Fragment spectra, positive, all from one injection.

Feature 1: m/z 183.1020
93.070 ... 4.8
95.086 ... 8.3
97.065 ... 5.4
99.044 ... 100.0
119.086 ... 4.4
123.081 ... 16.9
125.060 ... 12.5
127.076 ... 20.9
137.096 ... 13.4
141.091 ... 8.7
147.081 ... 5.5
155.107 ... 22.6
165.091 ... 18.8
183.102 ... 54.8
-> Composition C10H15O3+; not identified further. Observed at 82 s.
Peaks: 93.070 C7H9+; 95.086 C7H11+; 97.065 C6H9O+; 99.044 C5H7O2+; 119.086 C9H11+; 123.081 C8H11O+; 125.060 C7H9O2+; 127.076 C7H11O2+; 137.096 C9H13O+; 141.091 C8H13O2+; 147.081 C10H11O+; 155.107 C9H15O2+; 165.091 C10H13O2+; 183.102 C10H15O3+ (precursor)

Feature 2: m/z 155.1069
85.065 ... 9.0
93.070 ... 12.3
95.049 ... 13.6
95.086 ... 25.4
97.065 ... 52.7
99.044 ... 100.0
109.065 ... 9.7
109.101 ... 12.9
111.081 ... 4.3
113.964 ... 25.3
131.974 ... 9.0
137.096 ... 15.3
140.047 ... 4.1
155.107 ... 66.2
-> Composition C9H15O2+; not identified further. Observed at 86 s.
Peaks: 85.065 C5H9O+; 93.070 C7H9+; 95.049 C6H7O+; 95.086 C7H11+; 97.065 C6H9O+; 99.044 C5H7O2+; 109.065 C7H9O+; 109.101 C8H13+; 111.081 C7H11O+; 137.096 C9H13O+; 155.107 C9H15O2+ (precursor)

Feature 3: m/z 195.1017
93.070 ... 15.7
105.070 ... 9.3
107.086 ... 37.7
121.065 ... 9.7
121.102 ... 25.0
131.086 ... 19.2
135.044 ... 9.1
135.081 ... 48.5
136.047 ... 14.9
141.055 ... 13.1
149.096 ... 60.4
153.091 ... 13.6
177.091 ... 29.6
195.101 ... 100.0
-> Composition C11H15O3+; not identified further. Observed at 87 s.
Peaks: 93.070 C7H9+; 105.070 C8H9+; 107.086 C8H11+; 121.065 C8H9O+; 121.102 C9H13+; 131.086 C10H11+; 135.044 C8H7O2+; 135.081 C9H11O+; 141.055 C7H9O3+; 149.096 C10H13O+; 153.091 C9H13O2+; 177.091 C11H13O2+; 195.101 C11H15O3+ (precursor)

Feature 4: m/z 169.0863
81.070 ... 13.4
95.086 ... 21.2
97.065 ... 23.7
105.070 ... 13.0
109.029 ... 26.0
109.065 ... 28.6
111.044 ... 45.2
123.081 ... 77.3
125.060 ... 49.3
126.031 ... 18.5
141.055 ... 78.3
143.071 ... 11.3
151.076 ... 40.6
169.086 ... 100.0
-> Composition C9H13O3+; not identified further. Observed at 82 s.
Peaks: 81.070 C6H9+; 95.086 C7H11+; 97.065 C6H9O+; 105.070 C8H9+; 109.029 C6H5O2+; 109.065 C7H9O+; 111.044 C6H7O2+; 123.081 C8H11O+; 125.060 C7H9O2+; 126.031 C6H6O3+•; 141.055 C7H9O3+; 143.071 C7H11O3+; 151.076 C9H11O2+; 169.086 C9H13O3+ (precursor)

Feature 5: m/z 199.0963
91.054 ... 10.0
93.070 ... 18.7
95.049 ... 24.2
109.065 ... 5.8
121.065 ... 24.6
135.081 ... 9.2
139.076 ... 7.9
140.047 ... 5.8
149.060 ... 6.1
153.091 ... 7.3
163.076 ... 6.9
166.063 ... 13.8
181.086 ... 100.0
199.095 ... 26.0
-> C10H15O4+; most likely C10H14O4 as [M+H]+. No structure assigned. Observed at 79 s.
Peaks: 91.054 C7H7+; 93.070 C7H9+; 95.049 C6H7O+; 109.065 C7H9O+; 121.065 C8H9O+; 135.081 C9H11O+; 139.076 C8H11O2+; 149.060 C9H9O2+; 153.091 C9H13O2+; 163.076 C10H11O2+; 166.063 C9H10O3+•; 181.086 C10H13O3+; 199.095 C10H15O4+ (precursor)

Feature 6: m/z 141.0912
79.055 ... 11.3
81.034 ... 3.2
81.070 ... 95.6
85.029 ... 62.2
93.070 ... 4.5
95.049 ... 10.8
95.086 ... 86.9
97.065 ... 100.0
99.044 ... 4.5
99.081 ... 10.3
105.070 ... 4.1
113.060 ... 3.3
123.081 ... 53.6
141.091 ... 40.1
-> Composition C8H13O2+; not identified further. Observed at 80 s.
Candidates, with the chance of each: 3-(oxan-2-yl)propanoic acid, O=C(O)CCC1CCCCO1 as [M+H-H2O]+, p=11%; Dimedone, CC1(C)CC(=O)CC(=O)C1 as [M+H]+, p=10%; 5-(1-hydroxy-2-methylpropyl)oxolan-2-one, CC(C)C(O)C1CCC(=O)O1 as [M+H-H2O]+, p=6%; none of these, p=73%
Peaks: 79.055 C6H7+; 81.070 C6H9+; 85.029 C4H5O2+; 93.070 C7H9+; 95.049 C6H7O+; 95.086 C7H11+; 97.065 C6H9O+; 99.044 C5H7O2+; 99.081 C6H11O+; 105.070 C8H9+; 123.081 C8H11O+; 141.091 C8H13O2+ (precursor)

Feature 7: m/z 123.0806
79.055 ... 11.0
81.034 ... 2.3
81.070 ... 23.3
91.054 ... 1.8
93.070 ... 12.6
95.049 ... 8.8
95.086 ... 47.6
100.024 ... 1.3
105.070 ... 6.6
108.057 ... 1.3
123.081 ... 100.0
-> Composition C8H11O+; not identified further. Observed at 83 s.
Peaks: 79.055 C6H7+; 81.034 C5H5O+; 81.070 C6H9+; 93.070 C7H9+; 95.049 C6H7O+; 95.086 C7H11+; 105.070 C8H9+; 123.081 C8H11O+ (precursor)

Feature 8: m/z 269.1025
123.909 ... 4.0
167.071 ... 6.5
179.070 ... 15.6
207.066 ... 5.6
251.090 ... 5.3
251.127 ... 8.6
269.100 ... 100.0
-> Unassigned. Observed at 87 s.

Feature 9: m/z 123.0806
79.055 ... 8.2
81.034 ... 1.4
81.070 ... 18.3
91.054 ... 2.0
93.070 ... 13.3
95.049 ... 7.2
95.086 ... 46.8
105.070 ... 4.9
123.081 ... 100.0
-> Composition C8H11O+; not identified further. Observed at 78 s.
Peaks: 79.055 C6H7+; 81.070 C6H9+; 91.054 C7H7+; 93.070 C7H9+; 95.049 C6H7O+; 95.086 C7H11+; 105.070 C8H9+; 123.081 C8H11O+ (precursor)

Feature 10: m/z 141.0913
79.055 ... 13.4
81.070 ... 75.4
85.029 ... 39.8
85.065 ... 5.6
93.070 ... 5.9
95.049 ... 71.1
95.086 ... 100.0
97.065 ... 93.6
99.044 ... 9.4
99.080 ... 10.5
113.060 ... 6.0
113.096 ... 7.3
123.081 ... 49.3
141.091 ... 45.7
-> Composition C8H13O2+; not identified further. Observed at 85 s.
Candidates, with the chance of each: 3-(oxan-2-yl)propanoic acid, O=C(O)CCC1CCCCO1 as [M+H-H2O]+, p=11%; Dimedone, CC1(C)CC(=O)CC(=O)C1 as [M+H]+, p=10%; 5-(1-hydroxy-2-methylpropyl)oxolan-2-one, CC(C)C(O)C1CCC(=O)O1 as [M+H-H2O]+, p=6%; none of these, p=73%
Peaks: 79.055 C6H7+; 81.070 C6H9+; 85.029 C4H5O2+; 85.065 C5H9O+; 93.070 C7H9+; 95.049 C6H7O+; 95.086 C7H11+; 97.065 C6H9O+; 99.044 C5H7O2+; 99.080 C6H11O+; 113.060 C6H9O2+; 113.096 C7H13O+; 123.081 C8H11O+; 141.091 C8H13O2+ (precursor)

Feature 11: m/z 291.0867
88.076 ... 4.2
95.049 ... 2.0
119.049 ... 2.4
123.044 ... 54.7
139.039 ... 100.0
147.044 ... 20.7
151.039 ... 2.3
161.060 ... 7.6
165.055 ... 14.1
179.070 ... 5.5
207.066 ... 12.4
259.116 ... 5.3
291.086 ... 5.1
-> Neutral formula C15H14O6 ([M+H]+); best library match epicatechin, SMILES Oc1cc(O)c2c(c1)OC(c1ccc(O)c(O)c1)C(O)C2. Alternative with the same formula: 3`,4,4`,5,7-Pentahydroxyflavan (Oc1cc(O)c2c(c1)OC(c1ccc(O)c(O)c1)CC2O). Observed at 82 s.
Peaks: 95.049 C6H7O+; 119.049 C8H7O+; 123.044 C7H7O2+; 139.039 C7H7O3+; 147.044 C9H7O2+; 151.039 C8H7O3+; 161.060 C10H9O2+; 165.055 C9H9O3+; 179.070 C10H11O3+; 207.066 C11H11O4+; 291.086 C15H15O6+ (precursor)

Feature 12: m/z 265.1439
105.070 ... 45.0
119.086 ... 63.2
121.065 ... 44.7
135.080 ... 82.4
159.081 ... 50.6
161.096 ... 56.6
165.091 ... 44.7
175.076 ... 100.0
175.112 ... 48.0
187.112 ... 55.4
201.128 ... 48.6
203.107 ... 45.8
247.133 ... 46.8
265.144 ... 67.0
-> Composition C15H21O4+; not identified further. Observed at 86 s.
Peaks: 105.070 C8H9+; 119.086 C9H11+; 121.065 C8H9O+; 135.080 C9H11O+; 159.081 C11H11O+; 161.096 C11H13O+; 165.091 C10H13O2+; 175.076 C11H11O2+; 175.112 C12H15O+; 187.112 C13H15O+; 201.128 C14H17O+; 203.107 C13H15O2+; 247.133 C15H19O3+; 265.144 C15H21O4+ (precursor)

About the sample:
Organism listed for the study: Homo sapiens
Instrument: Q Exactive
Preparation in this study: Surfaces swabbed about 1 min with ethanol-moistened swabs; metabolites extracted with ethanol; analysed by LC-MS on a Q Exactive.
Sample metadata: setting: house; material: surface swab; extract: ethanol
Data set: Homechem LCMS data
